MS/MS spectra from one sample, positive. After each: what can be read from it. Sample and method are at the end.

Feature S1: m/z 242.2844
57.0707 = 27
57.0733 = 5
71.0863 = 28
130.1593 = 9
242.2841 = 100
Composition C16H36N+; not identified further. Likely class: Organonitrogen compounds. (p = 1.00). RT 5.3 min.
Peaks: 57.0707 C4H9+ | 71.0863 C5H11+ | 130.1593 C8H20N+ | 242.2841 C16H36N+ precursor

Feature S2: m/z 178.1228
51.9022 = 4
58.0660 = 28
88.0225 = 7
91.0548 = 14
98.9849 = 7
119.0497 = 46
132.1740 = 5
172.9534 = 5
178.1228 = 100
Composition C11H16NO+; not identified further. (p = 1.00). RT 0.1 min.
Chance of each structure for C11H16NO [M]+: 0.34 (3-formylphenyl)methyl-trimethylazanium, C[N+](C)(C)Cc1cccc(C=O)c1 | 0.27 (2-formylphenyl)methyl-trimethylazanium, C[N+](C)(C)Cc1ccccc1C=O | 0.16 trimethyl(phenacyl)azanium, C[N+](C)(C)CC(=O)c1ccccc1 | 0.04 (4-formylphenyl)methyl-trimethylazanium, C[N+](C)(C)Cc1ccc(C=O)cc1 | 0.19 other
Peaks: 58.0660 C3H8N+ | 91.0548 C7H7+ loss of C4H9NO | 119.0497 C8H7O+ loss of C3H9N | 178.1228 C11H16NO+ precursor

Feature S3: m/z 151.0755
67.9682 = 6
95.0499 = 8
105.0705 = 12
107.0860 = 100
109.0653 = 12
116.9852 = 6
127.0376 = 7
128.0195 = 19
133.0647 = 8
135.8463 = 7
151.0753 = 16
Composition C9H11O2+; not identified further. (p = 1.00). RT 4.2 min.
Peaks: 95.0499 C6H7O+ loss of C3H4O | 105.0705 C8H9+ loss of CH2O2 | 107.0860 C8H11+ loss of CO2 | 109.0653 C7H9O+ loss of C2H2O | 133.0647 C9H9O+ loss of H2O | 151.0753 C9H11O2+ precursor

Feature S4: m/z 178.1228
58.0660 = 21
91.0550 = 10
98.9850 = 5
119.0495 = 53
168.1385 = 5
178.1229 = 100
Composition C11H16NO+; not identified further. (p = 1.00). RT 0.6 min.
Chance of each structure for C11H16NO [M]+: 0.34 (3-formylphenyl)methyl-trimethylazanium, C[N+](C)(C)Cc1cccc(C=O)c1 | 0.27 (2-formylphenyl)methyl-trimethylazanium, C[N+](C)(C)Cc1ccccc1C=O | 0.16 trimethyl(phenacyl)azanium, C[N+](C)(C)CC(=O)c1ccccc1 | 0.04 (4-formylphenyl)methyl-trimethylazanium, C[N+](C)(C)Cc1ccc(C=O)cc1 | 0.19 other
Peaks: 58.0660 C3H8N+ | 91.0550 C7H7+ loss of C4H9NO | 119.0495 C8H7O+ loss of C3H9N | 178.1229 C11H16NO+ precursor

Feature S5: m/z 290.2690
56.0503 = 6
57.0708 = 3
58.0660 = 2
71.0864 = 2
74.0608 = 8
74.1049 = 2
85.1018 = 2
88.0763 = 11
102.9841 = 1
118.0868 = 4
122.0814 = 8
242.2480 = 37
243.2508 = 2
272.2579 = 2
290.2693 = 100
Ion C16H36NO3+, likely [M+H]+ of C16H35NO3; structure open. Likely class: Organonitrogen compounds. (p = 0.90). RT 5.0 min.
Chance of each structure for C16H35NO3 [M+H]+: 0.49 N,N-bis(2-hydroxyethyl)dodecan-1-amine oxide, CCCCCCCCCCCC[N+]([O-])(CCO)CCO | 0.51 other
Peaks: 56.0503 C3H6N+ | 57.0708 C4H9+ | 58.0660 C3H8N+ | 71.0864 C5H11+ | 74.0608 C3H8NO+ | 85.1018 C6H13+ | 88.0763 C4H10NO+ | 118.0868 C5H12NO2+ | 122.0814 C4H12NO3+ | 242.2480 C15H32NO+ loss of CH4O2 | 272.2579 C16H34NO2+ loss of H2O | 290.2693 C16H36NO3+ precursor

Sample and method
Mass spectrometer: Q Exactive
Study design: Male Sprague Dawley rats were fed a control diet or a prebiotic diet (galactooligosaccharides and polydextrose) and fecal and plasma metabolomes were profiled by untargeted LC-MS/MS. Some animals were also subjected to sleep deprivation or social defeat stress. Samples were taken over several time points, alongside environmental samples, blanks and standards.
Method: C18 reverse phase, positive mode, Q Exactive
Run type: blank
Data set: ONR Primary - Stool and Plasma
Keywords: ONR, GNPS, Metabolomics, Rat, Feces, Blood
